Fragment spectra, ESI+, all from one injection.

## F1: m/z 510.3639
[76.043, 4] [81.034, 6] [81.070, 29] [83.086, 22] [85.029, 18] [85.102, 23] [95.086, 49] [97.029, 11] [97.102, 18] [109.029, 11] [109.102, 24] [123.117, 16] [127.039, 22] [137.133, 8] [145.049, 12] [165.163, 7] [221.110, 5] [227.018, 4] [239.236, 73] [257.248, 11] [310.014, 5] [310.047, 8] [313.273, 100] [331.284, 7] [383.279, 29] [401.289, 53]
Fragment formulas: 401.289 C22H41O6+, 313.273 C19H37O3+, 239.236 C16H31O+. Likely formula C25H48O9 ([M+NH4]+, ion C25H52NO9+). Elutes at 6.5 min.
Candidates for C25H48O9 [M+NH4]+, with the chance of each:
CCCCCCCCCCCCCCCC(=O)OCC1OC(OCC(O)CO)C(O)C(O)C1O (0.19)
not listed (0.81)

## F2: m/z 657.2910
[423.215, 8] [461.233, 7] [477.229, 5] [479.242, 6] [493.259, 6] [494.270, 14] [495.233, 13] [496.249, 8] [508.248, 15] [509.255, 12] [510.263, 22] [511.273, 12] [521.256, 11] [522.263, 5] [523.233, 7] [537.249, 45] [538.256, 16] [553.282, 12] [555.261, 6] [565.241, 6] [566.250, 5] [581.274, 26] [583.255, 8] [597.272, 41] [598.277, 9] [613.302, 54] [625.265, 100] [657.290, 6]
Likely formula C36H40N4O8 ([M+H]+, ion C36H41N4O8+). Elutes at 9.6 min.

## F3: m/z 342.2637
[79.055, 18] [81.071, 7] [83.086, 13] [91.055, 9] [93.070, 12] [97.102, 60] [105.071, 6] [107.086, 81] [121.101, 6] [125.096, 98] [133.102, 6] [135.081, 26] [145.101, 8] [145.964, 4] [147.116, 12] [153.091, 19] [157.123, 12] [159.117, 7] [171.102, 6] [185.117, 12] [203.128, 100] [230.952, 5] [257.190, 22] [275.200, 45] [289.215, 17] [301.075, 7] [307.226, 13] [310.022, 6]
Fragment formulas: 203.128 C10H19O4+, 125.096 C8H13O+, 107.086 C8H11+. Likely formula C19H32O4 ([M+NH4]+, ion C19H36NO4+). Elutes at 5.8 min.

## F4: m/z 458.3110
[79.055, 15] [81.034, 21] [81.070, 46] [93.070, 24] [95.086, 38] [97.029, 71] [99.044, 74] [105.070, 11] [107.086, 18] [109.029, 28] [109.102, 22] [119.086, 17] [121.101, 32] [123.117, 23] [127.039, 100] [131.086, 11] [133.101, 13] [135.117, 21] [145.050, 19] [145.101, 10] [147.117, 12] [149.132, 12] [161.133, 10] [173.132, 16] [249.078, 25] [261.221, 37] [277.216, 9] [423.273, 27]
Assigned ions: 261.221 C18H29O+, 127.039 C6H7O3+, 99.044 C5H7O2+, 97.029 C5H5O2+, 95.086 C7H11+, 81.070 C6H9+. Likely formula C24H40O7 ([M+NH4]+, ion C24H44NO7+). Elutes at 6.1 min.

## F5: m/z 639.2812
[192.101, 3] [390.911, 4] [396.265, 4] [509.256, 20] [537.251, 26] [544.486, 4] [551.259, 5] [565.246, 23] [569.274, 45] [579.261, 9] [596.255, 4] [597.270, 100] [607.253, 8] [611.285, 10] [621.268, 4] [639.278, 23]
Ion formula C36H39N4O7+; adduct and structure open. Elutes at 7.9 min.

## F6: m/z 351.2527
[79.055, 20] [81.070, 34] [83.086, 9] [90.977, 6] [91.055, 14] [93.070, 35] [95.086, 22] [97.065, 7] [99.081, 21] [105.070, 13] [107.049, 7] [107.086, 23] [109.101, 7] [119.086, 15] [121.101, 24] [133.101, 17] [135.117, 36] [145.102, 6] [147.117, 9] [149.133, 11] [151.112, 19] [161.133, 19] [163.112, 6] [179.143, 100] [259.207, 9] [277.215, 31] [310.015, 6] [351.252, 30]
Assigned ions: 179.143 C12H19O+, 135.117 C10H15+, 93.070 C7H9+, 81.070 C6H9+. Ion formula C21H35O4+; adduct and structure open. Elutes at 5.7 min.

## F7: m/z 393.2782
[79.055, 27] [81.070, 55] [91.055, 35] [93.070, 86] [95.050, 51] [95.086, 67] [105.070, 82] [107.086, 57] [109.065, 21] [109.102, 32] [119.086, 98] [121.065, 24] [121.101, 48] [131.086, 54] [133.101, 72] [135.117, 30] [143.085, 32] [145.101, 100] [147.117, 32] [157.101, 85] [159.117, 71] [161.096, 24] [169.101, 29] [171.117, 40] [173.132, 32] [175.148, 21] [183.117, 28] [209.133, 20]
Assigned ions: 157.101 C12H13+, 145.101 C11H13+, 119.086 C9H11+, 93.070 C7H9+. Likely formula C27H36O2 ([M+H]+, ion C27H37O2+). Elutes at 7.7 min.
Candidates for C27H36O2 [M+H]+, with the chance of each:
3-hydroxy-10'-apo-alpha-carotenal, CC(C=CC=O)=CC=CC=C(C)C=CC=C(C)C=CC1C(C)=CC(O)CC1(C)C (0.37)
not listed (0.63)

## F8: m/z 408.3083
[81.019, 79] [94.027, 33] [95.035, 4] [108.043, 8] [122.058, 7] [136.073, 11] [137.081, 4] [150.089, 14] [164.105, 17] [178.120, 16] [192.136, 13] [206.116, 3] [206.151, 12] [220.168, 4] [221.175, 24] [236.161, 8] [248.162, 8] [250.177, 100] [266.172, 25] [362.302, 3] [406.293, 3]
Unassigned. Elutes at 9.0 min.

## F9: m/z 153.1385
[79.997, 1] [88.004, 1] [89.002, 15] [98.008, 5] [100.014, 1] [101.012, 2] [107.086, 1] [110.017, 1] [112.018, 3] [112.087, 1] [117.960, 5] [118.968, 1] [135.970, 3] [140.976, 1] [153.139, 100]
No annotation. Elutes at 8.6 min.

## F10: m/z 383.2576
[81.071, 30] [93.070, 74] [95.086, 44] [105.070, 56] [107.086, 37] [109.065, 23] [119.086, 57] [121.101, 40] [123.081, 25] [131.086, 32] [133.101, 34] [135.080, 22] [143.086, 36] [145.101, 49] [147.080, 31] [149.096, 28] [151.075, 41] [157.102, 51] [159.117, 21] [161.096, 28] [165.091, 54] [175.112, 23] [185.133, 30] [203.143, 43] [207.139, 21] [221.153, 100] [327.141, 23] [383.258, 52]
Ion formula C25H35O3+; adduct and structure open. Elutes at 6.8 min.

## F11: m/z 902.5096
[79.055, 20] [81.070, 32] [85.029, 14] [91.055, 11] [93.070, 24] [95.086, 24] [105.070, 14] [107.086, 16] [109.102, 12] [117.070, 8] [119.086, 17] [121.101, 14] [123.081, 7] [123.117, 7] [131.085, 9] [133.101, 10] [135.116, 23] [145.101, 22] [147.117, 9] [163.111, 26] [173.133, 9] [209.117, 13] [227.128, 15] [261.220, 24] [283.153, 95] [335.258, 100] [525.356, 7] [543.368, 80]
Likely formula C45H72O17 ([M+NH4]+, ion C45H76NO17+). Elutes at 6.2 min.

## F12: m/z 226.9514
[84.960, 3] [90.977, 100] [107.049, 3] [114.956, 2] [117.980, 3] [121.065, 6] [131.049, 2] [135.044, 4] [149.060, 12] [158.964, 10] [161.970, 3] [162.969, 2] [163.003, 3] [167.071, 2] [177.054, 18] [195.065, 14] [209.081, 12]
Not annotated. Elutes at 5.7 min.

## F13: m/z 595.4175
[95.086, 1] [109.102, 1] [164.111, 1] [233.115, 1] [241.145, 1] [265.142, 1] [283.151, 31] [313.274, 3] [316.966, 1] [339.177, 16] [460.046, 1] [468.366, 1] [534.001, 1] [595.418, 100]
Likely formula C32H60O8 ([M+Na]+, ion C32H60NaO8+). Elutes at 10.0 min.

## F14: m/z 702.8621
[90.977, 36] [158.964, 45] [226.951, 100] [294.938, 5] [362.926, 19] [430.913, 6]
Not annotated. Elutes at 10.0 min.

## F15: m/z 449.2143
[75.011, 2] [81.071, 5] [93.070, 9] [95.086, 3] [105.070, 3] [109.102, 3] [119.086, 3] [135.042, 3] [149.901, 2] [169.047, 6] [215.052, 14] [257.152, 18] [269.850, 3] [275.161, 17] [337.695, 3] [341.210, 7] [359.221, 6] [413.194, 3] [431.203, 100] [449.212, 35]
Main product ions: 431.203 C22H32NaO7+, 341.210 C20H30NaO3+, 275.161 C15H24NaO3+, 257.152 C15H22NaO2+, 215.052 C7H12NaO6+, 93.070 C7H9+. Likely formula C22H34O8 ([M+Na]+, ion C22H34NaO8+). Elutes at 5.1 min.

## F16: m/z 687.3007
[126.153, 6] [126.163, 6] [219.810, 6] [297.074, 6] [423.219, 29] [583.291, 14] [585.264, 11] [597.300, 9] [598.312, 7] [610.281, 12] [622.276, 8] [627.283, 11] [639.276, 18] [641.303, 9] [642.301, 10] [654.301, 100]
No annotation. Elutes at 8.8 min.

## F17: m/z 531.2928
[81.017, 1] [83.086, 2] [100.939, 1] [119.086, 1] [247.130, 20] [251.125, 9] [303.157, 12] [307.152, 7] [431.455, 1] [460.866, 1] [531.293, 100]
Likely formula C28H44O8 ([M+Na]+, ion C28H44NaO8+). Elutes at 5.5 min.

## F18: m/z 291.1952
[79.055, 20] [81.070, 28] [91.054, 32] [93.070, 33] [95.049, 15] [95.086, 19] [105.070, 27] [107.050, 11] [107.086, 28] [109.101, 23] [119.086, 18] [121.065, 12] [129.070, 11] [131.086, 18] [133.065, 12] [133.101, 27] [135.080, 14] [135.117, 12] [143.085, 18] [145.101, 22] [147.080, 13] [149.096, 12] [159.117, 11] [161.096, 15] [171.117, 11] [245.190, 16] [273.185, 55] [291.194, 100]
Peaks explained: 273.185 C18H25O2+, 133.101 C10H13+, 107.086 C8H11+, 93.070 C7H9+, 91.054 C7H7+, 81.070 C6H9+. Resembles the [M+H-H2O]+ spectrum of FA 18:4+1O (CCC=CCC1C(=O)C=CC1CCCCCCCC(=O)O, m/z 275.2006); the precursor differs by +O. That gives C18H27O3+. Reads as an extra oxygen (hydroxylated or oxidized form). Treat the relationship as a lead only. Elutes at 5.9 min.

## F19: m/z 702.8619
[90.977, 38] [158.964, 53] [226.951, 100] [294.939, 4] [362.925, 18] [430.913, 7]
Unknown. Elutes at 9.3 min.

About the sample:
Source: Stachytarpheta cayennensis
Instrument: Q Exactive
Run details: material: plant; latitude and longitude as deposited: 21.64 N, 158.05 W; method: C18 reverse phase, positive mode, Q Exactive; extract: methanol-water (4:1)
Title: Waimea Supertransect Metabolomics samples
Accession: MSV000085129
